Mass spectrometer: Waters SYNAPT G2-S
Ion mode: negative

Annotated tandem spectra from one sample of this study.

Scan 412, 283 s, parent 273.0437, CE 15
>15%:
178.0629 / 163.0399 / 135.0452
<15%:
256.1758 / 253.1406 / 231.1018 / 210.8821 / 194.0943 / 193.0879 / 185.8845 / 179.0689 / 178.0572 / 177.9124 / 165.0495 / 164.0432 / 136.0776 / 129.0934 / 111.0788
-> C11H13O6S-; most likely C11H14O6S as [M-H]-. No structure assigned. Class: Organic sulfuric acids and derivatives.
Peak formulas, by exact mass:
135.0452 = C8H7O2-
163.0399 = C9H7O3-
193.0879 = C11H13O3-
Possible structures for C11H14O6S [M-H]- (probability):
(2,6-dimethoxy-4-prop-2-enylphenyl) hydrogen sulfate, C=CCc1cc(OC)c(OS(=O)(=O)O)c(OC)c1: 0.30
none of these: 0.70

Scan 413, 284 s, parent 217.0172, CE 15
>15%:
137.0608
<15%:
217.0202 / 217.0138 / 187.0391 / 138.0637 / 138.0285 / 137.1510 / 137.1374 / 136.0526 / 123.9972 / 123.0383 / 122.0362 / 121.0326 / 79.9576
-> C8H9O5S-; most likely C8H10O5S as [M-H]-. No structure assigned. Class: Organic sulfuric acids and derivatives.
Peak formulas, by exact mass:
137.0608 = C8H9O2-
217.0202 = precursor
Possible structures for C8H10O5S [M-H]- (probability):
2-methoxy-4-methylphenol sulfate, COc1cc(C)ccc1OS(=O)(=O)O: 0.39
none of these: 0.61

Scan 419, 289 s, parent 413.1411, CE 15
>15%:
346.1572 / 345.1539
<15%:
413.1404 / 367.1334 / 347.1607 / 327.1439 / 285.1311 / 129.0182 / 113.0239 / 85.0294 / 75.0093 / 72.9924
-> The ion is C17H26NaO10-. This ion alone may not settle the call.
Peak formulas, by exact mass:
85.0294 = C4H5O2-
113.0239 = C5H5O3-
413.1404 = precursor

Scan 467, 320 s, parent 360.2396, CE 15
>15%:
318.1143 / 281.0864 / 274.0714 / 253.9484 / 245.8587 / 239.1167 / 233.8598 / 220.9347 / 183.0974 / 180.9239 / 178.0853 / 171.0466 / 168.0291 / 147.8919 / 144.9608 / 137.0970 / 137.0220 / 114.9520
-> Unassigned.

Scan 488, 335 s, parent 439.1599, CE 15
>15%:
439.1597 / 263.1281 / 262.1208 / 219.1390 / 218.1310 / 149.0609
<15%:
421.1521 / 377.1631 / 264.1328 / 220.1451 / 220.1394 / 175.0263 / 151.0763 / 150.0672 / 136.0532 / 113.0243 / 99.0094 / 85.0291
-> C21H27O10-; most likely C21H28O10 as [M-H]-. No structure assigned.
Peak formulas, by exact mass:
85.0291 = C4H5O2-
113.0243 = C5H5O3-
149.0609 = C9H9O2-
151.0763 = C9H11O2-
175.0263 = C6H7O6-
219.1390 = C14H19O2-
263.1281 = C15H19O4-
377.1631 = C20H25O7-
439.1597 = precursor
Possible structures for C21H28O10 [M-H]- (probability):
gamma-CEHC glucuronide, Cc1c(OC2OC(C(=O)O)C(O)C(O)C2O)cc2c(c1C)OC(C)(CCC(=O)O)CC2: 0.44
none of these: 0.56

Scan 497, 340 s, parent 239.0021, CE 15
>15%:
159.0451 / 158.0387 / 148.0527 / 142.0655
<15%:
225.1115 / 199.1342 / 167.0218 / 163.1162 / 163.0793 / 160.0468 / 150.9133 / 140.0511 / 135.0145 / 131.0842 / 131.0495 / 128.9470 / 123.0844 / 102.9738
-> C10H7O5S-; most likely C10H8O5S as [M-H]-. No structure assigned.
Peak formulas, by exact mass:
159.0451 = C10H7O2-

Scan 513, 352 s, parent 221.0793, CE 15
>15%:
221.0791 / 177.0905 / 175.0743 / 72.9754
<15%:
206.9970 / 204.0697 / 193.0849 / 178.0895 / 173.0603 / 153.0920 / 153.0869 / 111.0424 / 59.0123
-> The ion is C10H14NaO4-. This ion alone may not settle the call.
Peak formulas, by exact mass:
111.0424 = C4H8NaO2-
153.0920 = C9H13O2-
175.0743 = C9H12NaO2-
177.0905 = C9H14NaO2-
193.0849 = C9H14NaO3-
221.0791 = precursor

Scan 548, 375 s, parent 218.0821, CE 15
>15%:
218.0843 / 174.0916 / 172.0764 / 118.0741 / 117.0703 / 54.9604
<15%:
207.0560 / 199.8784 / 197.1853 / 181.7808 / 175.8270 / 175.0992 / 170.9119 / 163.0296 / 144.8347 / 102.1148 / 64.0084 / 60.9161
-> The ion is C12H12NO3-.
Peak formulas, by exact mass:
117.0703 = C9H9-
172.0764 = C11H10NO-
174.0916 = C11H12NO-
218.0843 = precursor

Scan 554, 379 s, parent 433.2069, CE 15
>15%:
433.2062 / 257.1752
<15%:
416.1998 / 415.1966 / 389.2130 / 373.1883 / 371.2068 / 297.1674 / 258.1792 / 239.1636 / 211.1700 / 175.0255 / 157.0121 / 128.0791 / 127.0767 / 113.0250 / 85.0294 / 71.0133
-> C20H33O10-; most likely C20H34O10 as [M-H]-. No structure assigned.
Peak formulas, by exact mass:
71.0133 = C3H3O2-
85.0294 = C4H5O2-
113.0250 = C5H5O3-
127.0767 = C7H11O2-
175.0255 = C6H7O6-
211.1700 = C13H23O2-
239.1636 = C14H23O3-
257.1752 = C14H25O4-
371.2068 = C19H31O7-
373.1883 = C18H29O8-
415.1966 = C20H31O9-
433.2062 = precursor

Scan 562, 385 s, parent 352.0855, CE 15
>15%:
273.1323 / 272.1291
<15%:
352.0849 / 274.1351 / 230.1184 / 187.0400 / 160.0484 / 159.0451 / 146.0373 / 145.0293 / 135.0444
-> C16H18NO6S-; most likely C16H19NO6S as [M-H]-. No structure assigned.
Peak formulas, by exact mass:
159.0451 = C10H7O2-
272.1291 = C16H18NO3-
352.0849 = precursor

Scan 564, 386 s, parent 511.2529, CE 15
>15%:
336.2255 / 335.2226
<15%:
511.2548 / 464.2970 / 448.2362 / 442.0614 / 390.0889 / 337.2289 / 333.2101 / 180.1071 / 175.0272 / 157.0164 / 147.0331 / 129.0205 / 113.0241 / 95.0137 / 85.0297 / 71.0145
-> C26H39O10-; most likely C26H40O10 as [M-H]-. No structure assigned.
Peak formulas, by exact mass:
85.0297 = C4H5O2-
113.0241 = C5H5O3-
335.2226 = C20H31O4-
511.2548 = precursor

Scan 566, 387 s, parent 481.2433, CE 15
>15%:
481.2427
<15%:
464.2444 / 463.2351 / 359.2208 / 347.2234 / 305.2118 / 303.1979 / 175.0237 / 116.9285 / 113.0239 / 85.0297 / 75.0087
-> C25H37O9-; most likely C25H38O9 as [M-H]-. No structure assigned.
Peak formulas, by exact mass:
75.0087 = C2H3O3-
85.0297 = C4H5O2-
113.0239 = C5H5O3-
175.0237 = C6H7O6-
303.1979 = C19H27O3-
305.2118 = C19H29O3-
347.2234 = C21H31O4-
359.2208 = C22H31O4-
463.2351 = C25H35O8-
481.2427 = precursor
Possible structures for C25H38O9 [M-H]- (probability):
11-beta-hydroxyandrosterone-3-glucuronide, CC12CC(O)C3C(CCC4CC(OC5OC(C(=O)O)C(O)C(O)C5O)CCC43C)C1CCC2=O: 0.07
CC12CCC3C(CCC4CC(OC5OC(C(=O)O)C(O)C(O)C5O)CC(O)C43C)C1CCC2=O: 0.04
none of these: 0.89

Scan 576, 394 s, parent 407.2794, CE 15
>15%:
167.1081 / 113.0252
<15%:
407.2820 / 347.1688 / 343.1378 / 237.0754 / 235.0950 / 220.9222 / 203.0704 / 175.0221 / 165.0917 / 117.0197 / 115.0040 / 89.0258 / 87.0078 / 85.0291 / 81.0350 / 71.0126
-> Tentative composition C24H39O5-.
Peak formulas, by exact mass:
85.0291 = C4H5O2-
113.0252 = C5H5O3-
165.0917 = C10H13O2-
167.1081 = C10H15O2-
407.2820 = precursor
Possible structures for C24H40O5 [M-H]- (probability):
C=C(C(=O)O)C1CCC(CCC(O)C(C)(O)CCC=C(C)CCC=C(C)C)CO1: 0.10
none of these: 0.90

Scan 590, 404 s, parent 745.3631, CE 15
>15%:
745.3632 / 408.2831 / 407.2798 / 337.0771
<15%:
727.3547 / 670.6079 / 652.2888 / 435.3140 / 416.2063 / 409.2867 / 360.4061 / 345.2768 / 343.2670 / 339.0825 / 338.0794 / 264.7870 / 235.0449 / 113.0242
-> The ion is C36H57O16-. Class: Steroids and steroid derivatives.
Peak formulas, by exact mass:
337.0771 = C12H17O11-
407.2798 = C24H39O5-
745.3632 = precursor

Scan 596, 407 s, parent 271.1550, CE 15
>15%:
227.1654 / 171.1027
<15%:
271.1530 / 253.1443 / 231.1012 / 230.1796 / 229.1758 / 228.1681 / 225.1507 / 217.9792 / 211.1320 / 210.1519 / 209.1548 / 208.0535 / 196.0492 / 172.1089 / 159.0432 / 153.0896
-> The ion is C14H23O5-.
Peak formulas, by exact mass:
171.1027 = C9H15O3-
209.1548 = C13H21O2-
225.1507 = C13H21O3-
227.1654 = C13H23O3-
271.1530 = precursor

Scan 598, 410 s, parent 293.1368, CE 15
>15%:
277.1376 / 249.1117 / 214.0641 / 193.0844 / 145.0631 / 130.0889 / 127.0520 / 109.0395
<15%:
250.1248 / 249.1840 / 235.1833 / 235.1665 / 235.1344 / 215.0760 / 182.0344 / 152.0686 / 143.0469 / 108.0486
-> The ion is C14H22NaO5-. This ion alone may not settle the call.
Peak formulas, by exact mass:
143.0469 = C8H8NaO-
145.0631 = C8H10NaO-
193.0844 = C9H14NaO3-
235.1344 = C14H19O3-

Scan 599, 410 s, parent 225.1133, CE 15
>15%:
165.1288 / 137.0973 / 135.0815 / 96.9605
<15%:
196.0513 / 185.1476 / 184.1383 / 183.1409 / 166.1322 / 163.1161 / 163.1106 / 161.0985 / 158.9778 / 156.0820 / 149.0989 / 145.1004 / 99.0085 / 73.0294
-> The ion is C12H17O4-.
Peak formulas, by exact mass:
135.0815 = C9H11O-
137.0973 = C9H13O-
161.0985 = C11H13O-

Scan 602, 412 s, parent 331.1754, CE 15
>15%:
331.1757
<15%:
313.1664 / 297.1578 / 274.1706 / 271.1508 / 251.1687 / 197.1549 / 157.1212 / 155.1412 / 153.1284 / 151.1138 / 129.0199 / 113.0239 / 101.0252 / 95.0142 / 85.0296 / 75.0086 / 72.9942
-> The ion is C16H27O7-.
Peak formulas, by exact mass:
72.9942 = C2HO3-
75.0086 = C2H3O3-
85.0296 = C4H5O2-
95.0142 = C5H3O2-
101.0252 = C4H5O3-
113.0239 = C5H5O3-
129.0199 = C5H5O4-
151.1138 = C10H15O-
153.1284 = C10H17O-
197.1549 = C12H21O2-
313.1664 = C16H25O6-
331.1757 = precursor

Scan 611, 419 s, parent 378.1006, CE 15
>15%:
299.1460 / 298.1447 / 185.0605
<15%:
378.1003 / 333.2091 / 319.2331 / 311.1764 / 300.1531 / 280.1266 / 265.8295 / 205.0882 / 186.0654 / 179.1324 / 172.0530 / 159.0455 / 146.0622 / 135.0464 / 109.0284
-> C18H20NO6S-; most likely C18H21NO6S as [M-H]-. No structure assigned.
Peak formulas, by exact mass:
109.0284 = C6H5O2-
146.0622 = C9H8NO-
159.0455 = C10H7O2-
185.0605 = C12H9O2-
298.1447 = C18H20NO3-
378.1003 = precursor

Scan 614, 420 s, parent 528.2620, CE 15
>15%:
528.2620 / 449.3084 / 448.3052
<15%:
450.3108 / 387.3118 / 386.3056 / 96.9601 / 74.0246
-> C26H42NO8S-; most likely C26H43NO8S as [M-H]-. No structure assigned. Class: Steroids and steroid derivatives.
Peak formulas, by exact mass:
386.3056 = C25H40NO2-
448.3052 = C26H42NO5-
528.2620 = precursor
Possible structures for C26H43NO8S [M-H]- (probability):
CC(CCC(=O)NCC(=O)O)C1CCC2C3C(O)CC4CC(OS(=O)(=O)O)CCC4(C)C3CCC12C: 0.17
none of these: 0.83

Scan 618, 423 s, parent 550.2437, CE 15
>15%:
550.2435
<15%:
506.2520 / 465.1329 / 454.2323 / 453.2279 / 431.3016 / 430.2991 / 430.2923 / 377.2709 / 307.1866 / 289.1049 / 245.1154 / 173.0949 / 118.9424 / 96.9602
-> C26H41NNaO8S-; most likely C26H43NO8S as [M+Na-2H]-. No structure assigned. Class: Steroids and steroid derivatives. This ion alone may not settle the call.
Peak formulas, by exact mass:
96.9602 = HO4S-
173.0949 = C10H14NaO-
245.1154 = C13H18NaO3-
307.1866 = C16H28NaO4-
430.2923 = C24H41NNaO4-
506.2520 = C25H41NNaO6S-
550.2435 = precursor

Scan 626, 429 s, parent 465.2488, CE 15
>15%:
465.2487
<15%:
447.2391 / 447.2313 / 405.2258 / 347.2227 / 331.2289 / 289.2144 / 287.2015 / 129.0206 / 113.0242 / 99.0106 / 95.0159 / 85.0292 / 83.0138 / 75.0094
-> The ion is C25H37O8-. Class: Steroids and steroid derivatives.
Peak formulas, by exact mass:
75.0094 = C2H3O3-
83.0138 = C4H3O2-
85.0292 = C4H5O2-
113.0242 = C5H5O3-
129.0206 = C5H5O4-
287.2015 = C19H27O2-
331.2289 = C21H31O3-
347.2227 = C21H31O4-
405.2258 = C23H33O6-
447.2391 = C25H35O7-
465.2487 = precursor

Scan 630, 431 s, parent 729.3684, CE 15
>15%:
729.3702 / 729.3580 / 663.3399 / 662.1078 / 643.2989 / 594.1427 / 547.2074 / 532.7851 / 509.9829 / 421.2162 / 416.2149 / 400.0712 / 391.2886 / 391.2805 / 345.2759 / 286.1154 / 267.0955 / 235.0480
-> Unknown.

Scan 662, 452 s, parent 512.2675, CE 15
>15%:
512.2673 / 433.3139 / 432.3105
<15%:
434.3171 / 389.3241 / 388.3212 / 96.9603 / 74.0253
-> [M-H]- of C26H43NO7S: Sulfoglycolithocholic acid, CC(CCC(=O)NCC(=O)O)C1CCC2C3CCC4CC(OS(=O)(=O)O)CCC4(C)C3CCC12C. Class: Steroids and steroid derivatives.
Peak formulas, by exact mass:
388.3212 = C25H42NO2-
432.3105 = C26H42NO4-
512.2673 = precursor
Possible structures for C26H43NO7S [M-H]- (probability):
Sulfoglycolithocholic acid, CC(CCC(=O)NCC(=O)O)C1CCC2C3CCC4CC(OS(=O)(=O)O)CCC4(C)C3CCC12C: 0.91
none of these: 0.09

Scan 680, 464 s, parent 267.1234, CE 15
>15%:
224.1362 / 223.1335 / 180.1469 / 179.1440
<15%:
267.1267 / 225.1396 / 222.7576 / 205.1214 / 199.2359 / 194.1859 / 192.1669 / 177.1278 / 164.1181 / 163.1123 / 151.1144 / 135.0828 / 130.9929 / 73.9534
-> The ion is C14H19O5-.
Peak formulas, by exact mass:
151.1144 = C10H15O-
163.1123 = C11H15O-
177.1278 = C12H17O-
179.1440 = C12H19O-
223.1335 = C13H19O3-
267.1267 = precursor

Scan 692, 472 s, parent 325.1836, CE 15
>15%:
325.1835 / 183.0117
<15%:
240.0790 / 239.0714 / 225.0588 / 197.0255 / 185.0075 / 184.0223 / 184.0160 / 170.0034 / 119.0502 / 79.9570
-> C18H29O3S-; most likely C18H30O3S as [M-H]-. No structure assigned.
Peak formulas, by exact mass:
119.0502 = C8H7O-
183.0117 = C8H7O3S-
325.1835 = precursor
Possible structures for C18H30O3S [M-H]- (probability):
4-dodecan-6-ylbenzenesulfonic acid, CCCCCCC(CCCCC)c1ccc(S(=O)(=O)O)cc1: 0.24
4-dodecan-3-ylbenzenesulfonic acid, CCCCCCCCCC(CC)c1ccc(S(=O)(=O)O)cc1: 0.13
4-dodecan-5-ylbenzenesulfonic acid, CCCCCCCC(CCCC)c1ccc(S(=O)(=O)O)cc1: 0.11
Dodecylbenzenesulfonic acid, CCCCCCCCCCCCc1ccc(S(=O)(=O)O)cc1: 0.05
4-dodecan-4-ylbenzenesulfonic acid, CCCCCCCCC(CCC)c1ccc(S(=O)(=O)O)cc1: 0.04
none of these: 0.43

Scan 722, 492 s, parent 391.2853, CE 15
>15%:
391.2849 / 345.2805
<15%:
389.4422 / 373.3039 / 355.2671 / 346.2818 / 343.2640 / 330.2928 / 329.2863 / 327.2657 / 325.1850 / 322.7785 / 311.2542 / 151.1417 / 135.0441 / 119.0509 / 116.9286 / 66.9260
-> The ion is C24H39O4-. Class: Steroids and steroid derivatives.
Peak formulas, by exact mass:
119.0509 = C8H7O-
135.0441 = C8H7O2-
329.2863 = C23H37O-
343.2640 = C23H35O2-
345.2805 = C23H37O2-
355.2671 = C24H35O2-
391.2849 = precursor

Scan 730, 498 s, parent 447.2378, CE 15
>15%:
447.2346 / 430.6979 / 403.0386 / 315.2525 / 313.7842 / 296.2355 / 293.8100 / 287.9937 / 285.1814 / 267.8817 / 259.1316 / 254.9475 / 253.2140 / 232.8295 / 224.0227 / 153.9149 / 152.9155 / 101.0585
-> Unassigned.

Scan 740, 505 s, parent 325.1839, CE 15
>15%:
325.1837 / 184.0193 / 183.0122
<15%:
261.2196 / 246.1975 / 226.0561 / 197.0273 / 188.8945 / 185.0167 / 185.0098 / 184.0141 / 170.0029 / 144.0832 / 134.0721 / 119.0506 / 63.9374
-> C18H29O3S-; most likely C18H30O3S as [M-H]-. No structure assigned. Class: Benzene and substituted derivatives.
Peak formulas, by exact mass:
119.0506 = C8H7O-
183.0122 = C8H7O3S-
197.0273 = C9H9O3S-
325.1837 = precursor
Possible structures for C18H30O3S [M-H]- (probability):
4-dodecan-6-ylbenzenesulfonic acid, CCCCCCC(CCCCC)c1ccc(S(=O)(=O)O)cc1: 0.24
4-dodecan-3-ylbenzenesulfonic acid, CCCCCCCCCC(CC)c1ccc(S(=O)(=O)O)cc1: 0.13
4-dodecan-5-ylbenzenesulfonic acid, CCCCCCCC(CCCC)c1ccc(S(=O)(=O)O)cc1: 0.11
Dodecylbenzenesulfonic acid, CCCCCCCCCCCCc1ccc(S(=O)(=O)O)cc1: 0.05
4-dodecan-4-ylbenzenesulfonic acid, CCCCCCCCC(CCC)c1ccc(S(=O)(=O)O)cc1: 0.04
none of these: 0.43
